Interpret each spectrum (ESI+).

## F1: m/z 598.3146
strong (>30%): 512.2416 [C32H34NO5+ loss of C5H10O] 598.3146 [precursor]
medium (5-30%): 382.1789 [C26H24NO2+] 513.2450 580.3038 [C37H42NO5+ loss of H2O]
weak (<5%): 72.0807 [C4H10N+] 276.1013 [C18H14NO2+] 364.1680 [C26H22NO+] 366.1841 [C26H24NO+] 378.1847 [C27H24NO+] 380.1626 [C26H22NO2+] 381.1704 392.1588 394.1786 [C27H24NO2+] 406.1771 424.1895 [C28H26NO3+] 450.2418 [C31H32NO2+] 468.2514 [C31H34NO3+] 494.2310 [C32H32NO4+] 511.2339 [C32H33NO5+•] 522.2635 [C34H36NO4+ loss of C3H8O2] 581.3094
Identity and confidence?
Level 4: C37H44NO6+. Retention 4.7 min.

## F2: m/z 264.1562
strong (>30%): 264.1568 [precursor]
medium (5-30%): 69.0698 [C5H9+] 120.0441 [C7H6NO+] 148.0389 149.0958 [C10H13O+] 178.0495 178.1221 [C11H16NO+ loss of C2H7NaO2] 190.0494 196.0600 208.0598 247.1685
weak (<5%): 67.0542 [C5H7+] 81.0697 [C6H9+] 95.0853 [C7H11+] 99.0802 [C6H11O+] 109.1007 [C8H13+] 118.0648 [C8H8N+] 121.0645 [C8H9O+] 121.1009 [C9H13+] 122.0597 [C7H8NO+] 187.1476 204.1013
Annotation?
The ion is C13H23NNaO3+. This ion alone may not settle the call. Retention 4.7 min.

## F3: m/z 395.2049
strong (>30%): 153.0542 [C8H9O3+] 275.1271 [C16H19O4+] 395.2045 [precursor]
medium (5-30%): 107.0489 [C7H7O+] 109.1010 [C8H13+] 121.0645 [C8H9O+] 137.0958 [C9H13O+] 149.0957 [C10H13O+] 177.0905 [C11H13O2+] 207.1375 [C13H19O2+] 247.1322 [C15H19O3+] 261.1477 [C16H21O3+] 276.1305 289.1429 [C17H21O4+]
weak (<5%): 95.0853 [C7H11+] 111.0802 [C7H11O+] 123.0801 [C8H11O+] 141.0543 [C7H9O3+] 154.0575 157.0603 191.1063 [C12H15O2+] 253.1945 [C19H25+]
Best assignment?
C21H31O7+; most likely C21H30O7 as [M+H]+. No structure assigned. Retention 4.7 min.
Candidates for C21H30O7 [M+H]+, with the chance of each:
  Emerone C, Cc1oc(=O)c2c(c1C)OC1(C)C(C2)C(C)C(C)(O)OC1C(O)C(=O)C(C)C, p=0.38
  other, p=0.62

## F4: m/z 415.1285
strong (>30%): 368.1329 [C18H21N2NaO5+•] 415.1285 [precursor]
medium (5-30%): 58.0653 [C3H8N+] 208.9986 [C6H6N2NaO3S+] 224.0220 312.1696 340.1378 [C17H21N2NaO4+•] 369.1370
weak (<5%): 81.0697 [C6H9+] 95.0853 [C7H11+] 107.0852 [C8H11+] 109.1010 [C8H13+] 119.0852 [C9H11+] 121.1009 [C9H13+] 135.1165 [C10H15+] 149.1321 [C11H17+] 171.1487 [C9H19N2O+] 199.1435 [C10H19N2O2+] 217.0971 254.1973 256.1803 302.1503
What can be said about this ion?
The ion is C19H24N2NaO5S+. This ion alone may not settle the call. Retention 4.7 min.

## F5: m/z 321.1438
strong (>30%): 101.0344 [C3H5N2O2+] 175.1113 [C12H15O+] 207.0760 [C10H11N2O3+] 275.1385 [C15H19N2O3+ loss of CH2O2]
medium (5-30%): 69.0698 [C5H9+] 107.0489 [C7H7O+] 146.0596 [C9H8NO+] 176.1148 179.0814 [C9H11N2O2+] 214.1221 [C14H16NO+] 247.1436 [C14H19N2O2+ loss of C2H2O3]
weak (<5%): 95.0853 134.0598 162.0784 191.1061 208.0795 229.1333 230.1405 233.1166 242.1170 253.0814 276.1414
Identity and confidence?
C16H21N2O5+; most likely C16H20N2O5 as [M+H]+. No structure assigned. Retention 4.7 min.

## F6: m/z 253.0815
strong (>30%): 101.0344 [C3H5N2O2+] 107.0489 [C7H7O+] 207.0759 [C10H11N2O3+ loss of CH2O2]
medium (5-30%): 69.0698 [C5H9+] 70.0651 [C4H8N+] 81.0697 [C6H9+] 95.0853 [C7H11+] 97.1010 107.0852 [C8H11+] 121.1009 [C9H13+] 126.0910 134.0598 [C8H8NO+] 135.1165 136.0754 [C8H10NO+] 161.1321 162.0782 179.0813 [C9H11N2O2+ loss of C2H2O3] 208.1112 211.0963 212.1276 217.1943 234.0840
Which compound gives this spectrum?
C11H13N2O5+; most likely C11H12N2O5 as [M+H]+. No structure assigned. Retention 4.7 min.

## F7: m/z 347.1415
strong (>30%): 153.0364 [C8H9OS+] 203.0810 [C11H11N2O2+] 231.0758 [C12H11N2O3+] 279.0789 [C13H15N2O3S+ loss of C5H8]
medium (5-30%): 69.0698 [C5H9+] 173.0374 174.0544 [C10H8NO2+] 204.0877 232.0821 238.1066 347.1420 [precursor]
weak (<5%): 71.0363 95.0853 107.0489 [C7H7O+] 109.1009 145.0426 [C5H9N2OS+] 154.0400 173.1168 175.0859 251.0843 260.1278 280.0820
What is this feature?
C18H23N2O3S+; most likely C18H22N2O3S as [M+H]+. No structure assigned. Retention 4.8 min.
Candidates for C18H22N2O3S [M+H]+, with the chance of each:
  CSC1NC(=O)C(=Cc2ccc(OCC=C(C)C)cc2)N(C)C1=O (in silico), p=0.10
  CSC1C(=O)NC(=Cc2ccc(OCC=C(C)C)cc2)C(=O)N1C (in silico), p=0.04
  other, p=0.86

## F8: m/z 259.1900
strong (>30%): 81.0697 [C6H9+] 93.0697 [C7H9+] 95.0853 [C7H11+] 107.0853 [C8H11+] 121.1009 [C9H13+] 135.1165 [C10H15+] 177.1633 [C13H21+ loss of CH6O4] 187.1477 [C14H19+ loss of H8O4] 205.1582 [C14H21O+ loss of 3 H2O] 223.1687 [C14H23O2+ loss of 2 H2O]
medium (5-30%): 55.0544 [C4H7+] 67.0542 [C5H7+] 69.0698 [C5H9+] 79.0540 [C6H7+] 101.0595 [C5H9O2+] 109.1009 [C8H13+] 111.0438 [C6H7O2+] 113.0594 [C6H9O2+] 127.0750 [C7H11O2+] 129.0543 [C6H9O3+] 131.0852 [C10H11+] 163.1476 [C12H19+ loss of C2H8O4]
Identity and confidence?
C14H27O4+; most likely C14H26O4 as [M+H]+. No structure assigned. Retention 4.8 min.

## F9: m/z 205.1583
strong (>30%): 187.1477 [C14H19+ loss of H2O] 205.1582 [precursor]
medium (5-30%): 81.0697 [C6H9+] 93.0697 [C7H9+] 95.0853 [C7H11+] 105.0696 [C8H9+] 107.0853 [C8H11+ loss of C6H10O] 109.1010 [C8H13+ loss of C6H8O] 119.0852 [C9H11+ loss of C5H10O] 121.1009 [C9H13+ loss of C5H8O] 131.0852 [C10H11+ loss of C4H10O] 133.1009 [C10H13+ loss of C4H8O] 135.0801 [C9H11O+ loss of C5H10] 135.1165 [C10H15+ loss of C4H6O] 145.1008 [C11H13+ loss of C3H8O] 147.1164 [C11H15+ loss of C3H6O] 149.0958 [C10H13O+ loss of C4H8] 159.1165 [C12H15+ loss of C2H6O] 161.1321 [C12H17+ loss of C2H4O] 177.1633 [C13H21+ loss of CO] 187.0749 188.0338
Best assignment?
The ion is C14H21O+. Possibly an in-source product of F8. Retention 4.8 min.

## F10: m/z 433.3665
strong (>30%): 81.0697 [C6H9+] 93.0697 [C7H9+] 95.0853 [C7H11+] 107.0853 [C8H11+] 109.1009 [C8H13+] 119.0853 [C9H11+] 121.1009 [C9H13+] 123.1165 [C9H15+] 127.1114 [C8H15O+] 133.1009 [C10H13+] 135.1165 [C10H15+] 147.1164 [C11H15+] 149.1321 [C11H17+] 153.1270 161.1321 [C12H17+] 163.1476 [C12H19+] 175.1477 [C13H19+] 189.1633 [C14H21+] 203.1790 [C15H23+] 397.3453 [C28H45O+ loss of 2 H2O]
medium (5-30%): 71.0490 105.0697 [C8H9+]
Best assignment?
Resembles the [M+H]+ spectrum of Panaxatriol (CC1(C)CCCC(C)(C2CCC3(C)C2C(O)CC2C4(C)CCC(O)C(C)(C)C4C(O)CC23C)O1, m/z 477.3938); the precursor differs by -C2H4O. 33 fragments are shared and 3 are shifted. That gives C28H48O3 ([M+H]+). The scaffold is a hypothesis. Retention 4.8 min.

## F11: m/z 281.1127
strong (>30%): 150.0910 [C9H12NO+] 235.1071 [C12H15N2O3+ loss of CH2O2]
medium (5-30%): 119.0489 [C8H7O+] 123.0437 [C7H7O2+] 147.0437 [C9H7O2+] 148.0753 [C9H10NO+] 151.0944 165.0542 [C9H9O3+] 176.0702 [C10H10NO2+] 207.1123 [C11H15N2O2+ loss of C2H2O3] 236.1104
weak (<5%): 58.0288 149.0835
What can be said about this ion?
C13H17N2O5+; most likely C13H16N2O5 as [M+H]+. No structure assigned. Retention 4.8 min.

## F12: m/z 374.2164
strong (>30%): 158.0808 [C7H12NO3+]
medium (5-30%): 72.0807 [C4H10N+] 140.0703 [C7H10NO2+] 186.0757 [C8H12NO4+] 204.0863 [C8H14NO5+]
weak (<5%): 114.0911 159.0844
Identity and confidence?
The ion is C18H32NO7+. Retention 4.8 min.

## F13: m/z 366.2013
strong (>30%): 150.0910 [C9H12NO+] 235.1073 [C12H15N2O3+]
medium (5-30%): 69.0698 [C5H9+] 123.0438 [C7H7O2+] 165.0543 [C9H9O3+] 176.0703 [C10H10NO2+] 191.1063 [C12H15O2+] 207.1127 [C11H15N2O2+] 218.1534 [C14H20NO+] 233.1168 [C14H17O3+] 236.1104 263.1023 [C13H15N2O4+] 281.1137 303.1693 [C17H23N2O3+ loss of CH5NO2]
weak (<5%): 119.0488 147.0439 148.0755 151.0944 187.1116 244.1328 304.1725 331.1314
Best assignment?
C18H28N3O5+; most likely C18H24N2O5 as [M+NH4]+. No structure assigned. Retention 4.8 min.

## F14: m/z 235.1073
strong (>30%): 150.0910 [C9H12NO+ loss of C3H3NO2]
medium (5-30%): 148.0754 [C9H10NO+ loss of C3H5NO2] 176.0702 [C10H10NO2+ loss of C2H5NO] 207.1124 [C11H15N2O2+ loss of CO] 235.1075 [precursor]
weak (<5%): 58.0289 [C2H4NO+] 119.0489 135.0676 149.0835 151.0945 192.1096
What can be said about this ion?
The ion is C12H15N2O3+. Possibly an in-source product of F11. Retention 4.8 min.

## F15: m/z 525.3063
strong (>30%): 72.0806 [C4H10N+] 86.0962 [C5H12N+] 120.0804 [C8H10N+] 233.1642 [C14H21N2O+] 261.1591 [C15H21N2O2+] 265.1540 [C14H21N2O3+]
medium (5-30%): 166.0858 [C9H12NO2+] 185.1643 [C10H21N2O+] 213.1591 [C11H21N2O2+] 219.1487 [C13H19N2O+] 234.1677 247.1434 [C14H19N2O2+] 262.1624 279.1694 [C15H23N2O3+] 360.2270 [C20H30N3O3+] 525.3031 [precursor]
weak (<5%): 55.0544 69.0698 121.0839 266.1572 315.2056
What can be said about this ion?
C29H41N4O5+; most likely C29H40N4O5 as [M+H]+. No structure assigned. Retention 4.8 min.

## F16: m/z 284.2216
strong (>30%): 84.0806 [C5H10N+] 102.0911 [C5H12NO+] 128.0703 [C6H10NO2+] 284.2213 [precursor]
medium (5-30%): 67.0542 [C5H7+] 74.0599 [C3H8NO+] 81.0697 [C6H9+] 85.0646 [C5H9O+] 85.0839 95.0853 [C7H11+] 103.0944 107.0853 [C8H11+] 109.1010 [C8H13+] 125.0958 [C8H13O+] 129.0739 137.1322 [C10H17+] 140.1067 [C8H14NO+] 147.1164 [C11H15+] 165.1272 [C11H17O+] 238.1796 [C14H24NO2+ loss of C2H6O] 265.1989 266.2108 [C16H28NO2+ loss of H2O]
What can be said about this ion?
The ion is C16H30NO3+. Retention 4.9 min.

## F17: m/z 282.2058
strong (>30%): 84.0806 [C5H10N+] 102.0911 [C5H12NO+] 128.0703 [C6H10NO2+] 264.1952 [C16H26NO2+ loss of H2O] 282.2056 [precursor]
medium (5-30%): 67.0542 [C5H7+] 85.0646 [C5H9O+] 97.1009 [C7H13+] 125.0958 [C8H13O+] 140.1066 [C8H14NO+]
weak (<5%): 55.0544 56.0496 [C3H6N+] 81.0697 85.0838 100.0754 [C5H10NO+] 107.0852 265.1990
Annotation?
C16H28NO3+; most likely C16H27NO3 as [M+H]+. No structure assigned. Likely class: Pyrrolidines. Retention 4.9 min.
Candidates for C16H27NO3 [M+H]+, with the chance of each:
  CC=CCCCCC(=O)C(C)C(=O)N1CCCC1CO, p=0.25
  other, p=0.75

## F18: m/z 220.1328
strong (>30%): 69.0698 [C5H9+] 110.0598 [C6H8NO+] 122.0597 [C7H8NO+ loss of C6H10O] 152.0702 [C8H10NO2+ loss of C5H8] 178.1222 [C11H16NO+ loss of C2H2O]
medium (5-30%): 105.0697 [C8H9+] 119.0853 [C9H11+] 161.1320 [C12H17+ loss of CHNO2] 164.0701 [C9H10NO2+ loss of C4H8] 166.0374 177.0437 179.1258 220.1323 [precursor]
weak (<5%): 70.0731 91.0540 [C7H7+] 111.0632 133.1009 151.0750 [C9H11O2+ loss of C4H7N] 153.0738 168.0383 175.1477 203.1425
Identity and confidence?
C13H18NO2+; most likely C13H17NO2 as [M+H]+. No structure assigned. Retention 4.9 min.

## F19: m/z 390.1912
strong (>30%): 130.0648 [C9H8N+] 177.0765 193.0716 [C8H9N4O2+] 198.1272 [C14H16N+] 205.0715 [C9H9N4O2+] 322.1288 [C17H16N5O2+ loss of C5H8] 390.1913 [precursor]
medium (5-30%): 163.0609 [C7H7N4O+] 191.0559 [C8H7N4O2+] 199.1306 320.1133 [C17H14N5O2+ loss of C5H10] 334.1288 [C18H16N5O2+ loss of C4H8]
weak (<5%): 69.0698 [C5H9+] 108.0553 [C5H6N3+] 149.0230 156.0804 165.0766 [C7H9N4O+] 183.1038 192.0633 194.0750 206.0749 323.1316
What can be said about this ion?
Level 3: C22H23N5O2 | [M+H]+ | Roquefortine C or isomer | OC1=NC(=Cc2cnc[nH]2)C(=O)N2C1CC1(C(C)(C)C=C)c3ccccc3NC21. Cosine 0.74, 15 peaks. Retention 4.9 min.

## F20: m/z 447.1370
strong (>30%): 353.1459 [C18H22N2NaO4+ loss of C2H6S2] 447.1368 [precursor]
medium (5-30%): 354.1492
weak (<5%): 241.0067 399.1336 [C19H24N2NaO4S+ loss of CH4S] 400.1407
Which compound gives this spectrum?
C20H28N2NaO4S2+; most likely C20H28N2O4S2 as [M+Na]+. No structure assigned. Retention 4.9 min.
Candidates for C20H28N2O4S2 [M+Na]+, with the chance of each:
  CC=C(COc1ccc(CC2(SC)C(=O)N(C)C(SC)C(=O)N2C)cc1)OC, p=0.06
  CSC1C(=O)N(C)C(Cc2ccc(OC=CC(C)CO)cc2)(SC)C(=O)N1C, p=0.04
  other, p=0.90

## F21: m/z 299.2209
strong (>30%): 81.0697 [C6H9+] 85.0646 [C5H9O+] 95.0853 [C7H11+] 107.0853 [C8H11+] 109.1009 [C8H13+] 121.1009 [C9H13+] 135.1165 [C10H15+] 163.1476 [C12H19+] 203.1789 [C15H23+ loss of C2H8O4] 245.1894 [C17H25O+ loss of 3 H2O] 263.1999 [C17H27O2+ loss of 2 H2O] 281.2105 [C17H29O3+ loss of H2O]
medium (5-30%): 69.0698 [C5H9+] 83.0853 [C6H11+] 93.0697 [C7H9+] 123.1165 [C9H15+] 137.1321 [C10H17+] 147.1163 [C11H15+] 149.1322 [C11H17+] 181.1219 [C11H17O2+] 221.1894 [C15H25O+ loss of C2H6O3] 299.2231 [precursor]
Which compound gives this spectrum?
The ion is C17H31O4+. Retention 5.0 min.

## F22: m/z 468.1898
strong (>30%): 331.1294 395.1006 [C20H21NaO5P+ loss of C4H11N] 451.1632 [C24H29NaO5P+ loss of NH3]
medium (5-30%): 69.0698 [C5H9+] 81.0698 [C6H9+] 83.0489 [C5H7O+] 95.0853 [C7H11+] 107.0852 [C8H11+] 117.0097 120.0441 [C7H6NO+] 135.1166 [C10H15+] 165.0307 175.0150 231.0776 275.0667 321.0275 332.1324 339.0381 [C16H13NaO5P+] 377.0898 387.1920 433.1522 452.1670
Annotation?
Best formula C24H32NO5P as [M+Na]+; not identified further. Retention 5.0 min.

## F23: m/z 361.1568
strong (>30%): 69.0698 [C5H9+] 153.0364 [C8H9OS+] 217.0965 [C12H13N2O2+] 218.1039 [C12H14N2O2+•] 245.0913 [C13H13N2O3+] 293.0945 [C14H17N2O3S+ loss of C5H8]
medium (5-30%): 107.0488 [C7H7O+] 141.0654 [C6H9N2O2+] 148.0753 [C9H10NO+] 159.0581 [C6H11N2OS+] 160.0751 [C10H10NO+] 187.0530 188.0701 [C11H10NO2+] 246.0977 265.0996 [C13H17N2O2S+ loss of C6H8O]
weak (<5%): 163.1307 176.0700 [C10H10NO2+] 179.0522 [C10H11OS+] 219.1086 234.0577 [C12H12NO2S+] 294.0977 361.1570 [precursor]
Annotation?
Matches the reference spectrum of Fusaperazine E. Formula C19H24N2O3S, ion [M+H]+, structure N1(C)C(=O)C(=Cc2ccc(OCC=C(C)C)cc2)N(C)C(=O)C1SC. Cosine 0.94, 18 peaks. Retention 5.1 min.

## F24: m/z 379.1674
strong (>30%): 157.0604 [C6H9N2O3+]
medium (5-30%): 69.0698 [C5H9+] 107.0489 [C7H7O+] 176.0702 [C10H10NO2+] 217.0967 [C12H13N2O2+] 263.1021 [C13H15N2O4+] 331.1644 [C18H23N2O4+ loss of CH4S] 337.1513
weak (<5%): 153.0366 [C8H9OS+] 158.0642 175.1115 221.0990 239.1095 245.0912 [C13H13N2O3+] 246.0971 285.1587 293.0947 303.1696 [C17H23N2O3+ loss of C2H4OS] 312.1702 313.1541 338.1541 379.1704 [precursor]
What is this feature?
The ion is C19H27N2O4S+. This ion alone may not settle the call. Retention 5.1 min.

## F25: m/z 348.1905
strong (>30%): 107.0489 [C7H7O+] 113.0594 [C6H9O2+] 157.0604 [C6H9N2O3+] 175.1113 [C12H15O+] 263.1020 [C13H15N2O4+ loss of C5H11N]
medium (5-30%): 69.0698 [C5H9+] 176.1145 264.1052 331.1642 [C18H23N2O4+ loss of NH3]
weak (<5%): 244.1321 332.1678
Annotation?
Formula only (level 4): C18H25N3O4, [M+H]+. Retention 5.1 min.

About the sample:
Source given for the study: Alternaria
Mass spectrometer: Q Exactive
Study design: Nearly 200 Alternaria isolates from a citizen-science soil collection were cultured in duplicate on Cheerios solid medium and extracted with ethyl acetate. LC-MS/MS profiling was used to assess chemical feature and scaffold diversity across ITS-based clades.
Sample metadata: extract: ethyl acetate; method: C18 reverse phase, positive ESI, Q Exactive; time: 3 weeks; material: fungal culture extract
Title: Chemical and Genetic Fungal Diversity
MassIVE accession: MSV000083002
